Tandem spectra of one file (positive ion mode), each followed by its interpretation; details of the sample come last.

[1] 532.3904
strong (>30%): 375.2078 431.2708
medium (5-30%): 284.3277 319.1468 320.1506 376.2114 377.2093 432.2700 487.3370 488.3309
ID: Ion formula C32H55NO3P+; adduct and structure open. Likely class: Benzene and substituted derivatives. tR 8.6 min.
Annotated peaks: 319.1468 C18H24O3P+; 375.2078 C22H32O3P+; 431.2708 C26H40O3P+; 432.2700 C25H39NO3P+; 487.3370 C30H48O3P+ (C2H7N lost); 488.3309 C29H47NO3P+ (C3H8 lost)

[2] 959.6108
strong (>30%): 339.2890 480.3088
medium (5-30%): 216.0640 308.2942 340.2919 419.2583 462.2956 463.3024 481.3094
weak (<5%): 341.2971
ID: Ion formula C46H93N2O14P2+; adduct and structure open. Likely class: Glycerophospholipids. tR 6.1 min.
Annotated peaks: 216.0640 C5H15NO6P+; 339.2890 C21H39O3+; 480.3088 C23H47NO7P+

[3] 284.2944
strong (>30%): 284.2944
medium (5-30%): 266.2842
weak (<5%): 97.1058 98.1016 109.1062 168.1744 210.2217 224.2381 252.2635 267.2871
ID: Likely formula C18H37NO ([M+H]+, ion C18H38NO+). tR 8.4 min.
Chance of each structure for C18H37NO [M+H]+: N-octadecylidenehydroxylamine, CCCCCCCCCCCCCCCCCC=NO: 0.32; N-octadecan-2-ylidenehydroxylamine, CCCCCCCCCCCCCCCCC(C)=NO: 0.13; other: 0.55
Annotated peaks: 168.1744 C11H22N+; 210.2217 C14H28N+ (C4H10O lost); 224.2381 C15H30N+ (C3H8O lost); 266.2842 C18H36N+ (H2O lost); 284.2944 precursor

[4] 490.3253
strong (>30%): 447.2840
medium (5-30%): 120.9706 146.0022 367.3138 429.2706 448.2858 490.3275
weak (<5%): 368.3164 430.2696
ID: Ion formula C23H50NNaO6P+; adduct and structure open. tR 6.7 min.
Annotated peaks: 447.2840 C21H45NaO6P+ (C2H5N lost); 490.3275 precursor

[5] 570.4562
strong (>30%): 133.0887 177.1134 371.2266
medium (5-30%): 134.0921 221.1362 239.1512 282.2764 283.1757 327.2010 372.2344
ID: Ion formula C29H64NO9+; adduct and structure open. Likely class: Organooxygen compounds. tR 7.0 min.
Annotated peaks: 177.1134 C8H17O4+; 239.1512 C10H23O6+; 283.1757 C12H27O7+; 327.2010 C14H31O8+

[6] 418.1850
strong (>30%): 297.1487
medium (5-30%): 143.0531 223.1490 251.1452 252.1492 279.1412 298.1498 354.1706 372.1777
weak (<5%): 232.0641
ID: Likely formula C22H27NO7 ([M+H]+, ion C22H28NO7+). tR 3.9 min.
Annotated peaks: 223.1490 C17H19+; 251.1452 C18H19O+; 279.1412 C19H19O2+; 297.1487 C19H21O3+; 354.1706 C21H24NO4+ (CH2O2 + H2O lost)

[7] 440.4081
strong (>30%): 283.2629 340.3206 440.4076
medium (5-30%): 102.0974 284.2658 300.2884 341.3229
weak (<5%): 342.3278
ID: Likely formula C27H53NO3 ([M+H]+, ion C27H54NO3+). Likely class: Fatty Acyls. tR 6.7 min.
Chance of each structure for C27H53NO3 [M+H]+: CCCCCCCCCCCCCCCC(=O)OCCN1C(C)(C)CC(O)CC1(C)C (in silico): 0.21; other: 0.79
Annotated peaks: 283.2629 C18H35O2+; 340.3206 C21H42NO2+; 440.4076 precursor

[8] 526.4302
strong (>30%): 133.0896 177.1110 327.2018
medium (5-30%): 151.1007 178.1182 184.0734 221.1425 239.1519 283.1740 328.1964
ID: Ion formula C27H60NO8+; adduct and structure open. Likely class: Organooxygen compounds. tR 7.0 min.
Annotated peaks: 184.0734 C9H12O4+•; 221.1425 C13H19NO2+•; 239.1519 C13H21NO3+•; 327.2018 C14H31O8+; 328.1964 C13H30NO8+

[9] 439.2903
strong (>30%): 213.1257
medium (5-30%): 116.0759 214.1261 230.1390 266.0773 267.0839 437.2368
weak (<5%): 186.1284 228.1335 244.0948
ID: Likely formula C22H38N4O5 ([M+H]+, ion C22H39N4O5+). Likely class: Polypeptides. tR 2.9 min.
Chance of each structure for C22H38N4O5 [M+H]+: CCC(C)C(N)C(=O)NC(CC(C)C)C(=O)N1CCCC1C(=O)N1CCCC1C(=O)O: 0.15; CCC(C)C(NC(=O)C(N)CC(C)C)C(=O)N1CCCC1C(=O)N1CCCC1C(=O)O (in silico): 0.06; CC(C)CC(N)C(=O)NC(CC(C)C)C(=O)N1CCCC1C(=O)N1CCCC1C(=O)O (in silico): 0.05; CCC(C)C(N)C(=O)NC(C(=O)N1CCCC1C(=O)N1CCCC1C(=O)O)C(C)CC (in silico): 0.04; other: 0.70
Annotated peaks: 186.1284 C13H16N+; 213.1257 C10H17N2O3+; 230.1390 C11H20NO4+

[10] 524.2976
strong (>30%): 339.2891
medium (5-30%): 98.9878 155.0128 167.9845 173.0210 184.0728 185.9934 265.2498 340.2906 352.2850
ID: Ion formula C24H47NO9P+; adduct and structure open. Likely class: Glycerophospholipids. tR 6.0 min.
Annotated peaks: 173.0210 C3H10O6P+; 184.0728 C9H12O4+•; 339.2891 C21H39O3+; 352.2850 C21H38NO3+

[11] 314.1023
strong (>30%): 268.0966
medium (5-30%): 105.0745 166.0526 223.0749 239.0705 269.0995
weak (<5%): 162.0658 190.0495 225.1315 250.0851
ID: Likely formula C17H15NO5 ([M+H]+, ion C17H16NO5+). Likely class: Carboxylic acids and derivatives. tR 3.6 min.
Chance of each structure for C17H15NO5 [M+H]+: O=C(O)C(Cc1ccccc1)N1Cc2c(O)cc(O)cc2C1=O (in silico): 0.19; other: 0.81
Annotated peaks: 239.0705 C15H11O3+ (C2H5NO2 lost); 268.0966 C16H14NO3+ (CH2O2 lost)

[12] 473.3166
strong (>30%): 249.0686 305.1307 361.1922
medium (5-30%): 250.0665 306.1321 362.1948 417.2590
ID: Likely formula C29H45O3P ([M+H]+, ion C29H46O3P+). tR 8.4 min.
Chance of each structure for C29H45O3P [M+H]+: CC(C)(C)c1ccc(OP(C)(=O)Oc2ccc(C(C)(C)C)cc2C(C)(C)C)c(C(C)(C)C)c1: 0.25; bis(2,4-ditert-butylphenyl) methyl phosphite, COP(Oc1ccc(C(C)(C)C)cc1C(C)(C)C)Oc1ccc(C(C)(C)C)cc1C(C)(C)C: 0.14; Cc1cc(C(C)(C)C)c(OP(O)Oc2ccc(C(C)(C)C)cc2C(C)(C)C)c(C(C)(C)C)c1: 0.11; other: 0.50
Annotated peaks: 249.0686 C13H14O3P+; 305.1307 C17H22O3P+; 361.1922 C21H30O3P+; 417.2590 C25H38O3P+ (C4H8 lost)

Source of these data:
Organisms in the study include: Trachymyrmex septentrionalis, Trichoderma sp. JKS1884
Acquired on: maXis
Sample metadata: treatment: untreated (dry); time: day 0; material: ants; extract: dichloromethane:methanol 2:1
Title: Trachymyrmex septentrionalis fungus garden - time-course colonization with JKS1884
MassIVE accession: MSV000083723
